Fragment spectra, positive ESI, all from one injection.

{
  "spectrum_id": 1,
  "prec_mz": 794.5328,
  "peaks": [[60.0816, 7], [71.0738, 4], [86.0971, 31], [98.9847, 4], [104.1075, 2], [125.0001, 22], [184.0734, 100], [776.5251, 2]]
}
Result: Unassigned. CE 27.5.

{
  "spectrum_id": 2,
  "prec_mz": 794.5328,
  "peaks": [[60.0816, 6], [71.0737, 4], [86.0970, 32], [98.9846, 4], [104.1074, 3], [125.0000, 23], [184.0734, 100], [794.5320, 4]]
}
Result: Unassigned. CE 27.5.

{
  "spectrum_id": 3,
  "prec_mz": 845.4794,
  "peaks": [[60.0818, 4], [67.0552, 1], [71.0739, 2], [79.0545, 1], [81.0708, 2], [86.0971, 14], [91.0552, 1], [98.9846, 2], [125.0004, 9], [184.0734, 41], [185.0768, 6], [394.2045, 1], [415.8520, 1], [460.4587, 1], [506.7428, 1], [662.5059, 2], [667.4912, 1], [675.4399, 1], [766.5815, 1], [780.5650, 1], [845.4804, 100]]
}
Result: Unknown. CE 27.5.

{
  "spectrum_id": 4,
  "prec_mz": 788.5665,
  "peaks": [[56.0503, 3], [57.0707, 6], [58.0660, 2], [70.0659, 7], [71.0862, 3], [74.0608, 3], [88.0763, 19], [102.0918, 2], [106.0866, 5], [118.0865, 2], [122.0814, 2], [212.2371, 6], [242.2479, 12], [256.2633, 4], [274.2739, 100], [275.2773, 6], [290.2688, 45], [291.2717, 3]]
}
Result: Unassigned. CE 27.5.

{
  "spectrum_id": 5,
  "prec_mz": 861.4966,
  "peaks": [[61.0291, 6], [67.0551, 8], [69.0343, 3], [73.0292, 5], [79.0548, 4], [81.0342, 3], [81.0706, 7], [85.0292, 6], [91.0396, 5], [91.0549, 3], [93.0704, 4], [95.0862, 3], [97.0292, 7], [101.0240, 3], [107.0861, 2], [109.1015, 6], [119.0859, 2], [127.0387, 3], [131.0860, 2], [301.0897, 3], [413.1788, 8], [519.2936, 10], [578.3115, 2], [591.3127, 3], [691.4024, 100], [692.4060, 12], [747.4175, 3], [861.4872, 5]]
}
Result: Unassigned. CE 27.5.

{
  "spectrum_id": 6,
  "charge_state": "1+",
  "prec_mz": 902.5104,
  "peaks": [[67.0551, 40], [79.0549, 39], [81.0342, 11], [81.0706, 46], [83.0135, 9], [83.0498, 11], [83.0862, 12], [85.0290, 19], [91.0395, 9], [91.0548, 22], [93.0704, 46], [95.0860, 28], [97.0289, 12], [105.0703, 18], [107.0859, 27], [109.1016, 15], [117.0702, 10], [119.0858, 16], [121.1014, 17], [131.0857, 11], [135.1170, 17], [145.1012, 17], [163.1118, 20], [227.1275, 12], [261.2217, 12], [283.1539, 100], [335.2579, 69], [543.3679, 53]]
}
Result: Likely formula C45H72O17 ([M+NH4]+, ion C45H76NO17+). CE 27.5.
Fragment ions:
- 67.0551: C5H7+
- 79.0549: C6H7+
- 81.0342: C5H5O+
- 81.0706: C6H9+
- 83.0135: C4H3O2+
- 83.0498: C5H7O+
- 83.0862: C6H11+
- 85.0290: C4H5O2+
- 91.0395: C3H7O3+
- 91.0548: C7H7+
- 93.0704: C7H9+
- 95.0860: C7H11+
- 97.0289: C5H5O2+
- 105.0703: C8H9+
- 107.0859: C8H11+
- 109.1016: C8H13+
- 117.0702: C9H9+
- 119.0858: C9H11+
- 121.1014: C9H13+
- 131.0857: C10H11+
- 135.1170: C10H15+
- 145.1012: C11H13+
- 163.1118: C11H15O+
- 227.1275: C12H19O4+
- 261.2217: C18H29O+
- 283.1539: C15H23O5+
- 335.2579: C21H35O3+
- 543.3679: C33H51O6+

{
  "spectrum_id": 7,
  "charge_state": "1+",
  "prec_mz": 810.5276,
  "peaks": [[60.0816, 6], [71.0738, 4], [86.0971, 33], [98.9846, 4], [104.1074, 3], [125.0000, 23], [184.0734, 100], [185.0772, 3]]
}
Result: Composition C44H77NO10P+; not identified further. CE 27.5.
Candidates, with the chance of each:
- CCCCCC=CCC1C=CC(=O)C1=CC1OC1CCCC(=O)OC(COC(=O)CCCCCCCCCCCCCCC)COP(=O)(O)OCC[N+](C)(C)C as [M]+ 9%
- CCC=CCC=CC=CC(O)CCCCCCCC(=O)OCC(COP(=O)(O)OCC[N+](C)(C)C)OC(=O)CCCCCCCCc1oc(CCC)c(C)c1C as [M+H]+ 5%
- CCC=CCC=CC=CC(O)CCCCCCCC(=O)OC(COC(=O)CCCCCCCCc1oc(CCC)c(C)c1C)COP(=O)(O)OCC[N+](C)(C)C as [M+H]+ 4%
- CCC=CCC(O)C=CC=CCCCCCCCC(=O)OCC(COP(=O)(O)OCC[N+](C)(C)C)OC(=O)CCCCCCCCc1oc(CCC)c(C)c1C as [M+H]+ 3%
- not listed 79%
Fragment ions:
- 60.0816: C3H10N+
- 86.0971: C5H12N+
- 98.9846: H4O4P+
- 125.0000: C2H6O4P+
- 184.0734: C5H15NO4P+

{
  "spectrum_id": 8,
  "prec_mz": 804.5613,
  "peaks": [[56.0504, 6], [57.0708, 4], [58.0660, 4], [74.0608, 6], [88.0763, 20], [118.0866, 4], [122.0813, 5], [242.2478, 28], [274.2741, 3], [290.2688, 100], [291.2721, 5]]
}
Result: Not annotated. CE 27.5.

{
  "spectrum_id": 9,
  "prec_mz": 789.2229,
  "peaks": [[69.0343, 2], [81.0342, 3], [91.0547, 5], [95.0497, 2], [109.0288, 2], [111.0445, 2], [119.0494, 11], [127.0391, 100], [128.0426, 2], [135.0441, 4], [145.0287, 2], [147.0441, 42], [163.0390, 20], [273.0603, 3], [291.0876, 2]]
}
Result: Unassigned. CE 27.5.

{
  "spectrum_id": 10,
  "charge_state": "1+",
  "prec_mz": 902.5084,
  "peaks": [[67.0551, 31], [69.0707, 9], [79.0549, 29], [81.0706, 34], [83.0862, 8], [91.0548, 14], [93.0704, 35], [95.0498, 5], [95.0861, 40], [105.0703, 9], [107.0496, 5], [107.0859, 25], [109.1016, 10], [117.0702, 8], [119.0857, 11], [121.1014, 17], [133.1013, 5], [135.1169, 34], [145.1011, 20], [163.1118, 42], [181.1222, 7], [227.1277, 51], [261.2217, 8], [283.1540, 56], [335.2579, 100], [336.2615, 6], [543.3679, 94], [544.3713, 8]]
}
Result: Likely formula C45H72O17 ([M+NH4]+, ion C45H76NO17+). CE 27.5.
Fragment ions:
- 67.0551: C5H7+
- 69.0707: C5H9+
- 79.0549: C6H7+
- 81.0706: C6H9+
- 83.0862: C6H11+
- 91.0548: C7H7+
- 93.0704: C7H9+
- 95.0498: C6H7O+
- 95.0861: C7H11+
- 105.0703: C8H9+
- 107.0496: C7H7O+
- 107.0859: C8H11+
- 109.1016: C8H13+
- 117.0702: C9H9+
- 119.0857: C9H11+
- 121.1014: C9H13+
- 133.1013: C10H13+
- 135.1169: C10H15+
- 145.1011: C11H13+
- 163.1118: C11H15O+
- 181.1222: C11H17O2+
- 227.1277: C12H19O4+
- 261.2217: C18H29O+
- 283.1540: C15H23O5+
- 335.2579: C21H35O3+
- 543.3679: C33H51O6+

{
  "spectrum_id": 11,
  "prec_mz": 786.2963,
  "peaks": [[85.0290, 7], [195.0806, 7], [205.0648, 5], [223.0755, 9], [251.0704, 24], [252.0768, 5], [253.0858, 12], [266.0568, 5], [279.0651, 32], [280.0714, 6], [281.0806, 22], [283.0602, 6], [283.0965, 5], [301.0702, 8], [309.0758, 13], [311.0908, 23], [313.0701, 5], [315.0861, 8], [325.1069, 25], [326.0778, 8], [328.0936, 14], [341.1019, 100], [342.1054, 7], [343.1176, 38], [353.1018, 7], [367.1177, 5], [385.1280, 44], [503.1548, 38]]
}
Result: Unassigned. CE 27.5.

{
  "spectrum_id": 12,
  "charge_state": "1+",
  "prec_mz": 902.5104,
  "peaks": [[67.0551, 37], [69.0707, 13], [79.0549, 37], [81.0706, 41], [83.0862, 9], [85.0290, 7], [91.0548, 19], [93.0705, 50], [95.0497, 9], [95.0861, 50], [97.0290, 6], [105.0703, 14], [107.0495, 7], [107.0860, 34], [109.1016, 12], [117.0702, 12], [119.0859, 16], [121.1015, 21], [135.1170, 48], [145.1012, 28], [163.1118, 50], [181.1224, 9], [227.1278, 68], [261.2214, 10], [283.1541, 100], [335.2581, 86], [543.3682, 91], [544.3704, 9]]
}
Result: Likely formula C45H72O17 ([M+NH4]+, ion C45H76NO17+). CE 27.5.
Fragment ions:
- 67.0551: C5H7+
- 69.0707: C5H9+
- 79.0549: C6H7+
- 81.0706: C6H9+
- 83.0862: C6H11+
- 85.0290: C4H5O2+
- 91.0548: C7H7+
- 93.0705: C7H9+
- 95.0497: C6H7O+
- 95.0861: C7H11+
- 97.0290: C5H5O2+
- 105.0703: C8H9+
- 107.0495: C7H7O+
- 107.0860: C8H11+
- 109.1016: C8H13+
- 117.0702: C9H9+
- 119.0859: C9H11+
- 121.1015: C9H13+
- 135.1170: C10H15+
- 145.1012: C11H13+
- 163.1118: C11H15O+
- 181.1224: C11H17O2+
- 227.1278: C12H19O4+
- 261.2214: C18H29O+
- 283.1541: C15H23O5+
- 335.2581: C21H35O3+
- 543.3682: C33H51O6+

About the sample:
Study organism: Schisandra chinensis
MS platform: Q Exactive
Data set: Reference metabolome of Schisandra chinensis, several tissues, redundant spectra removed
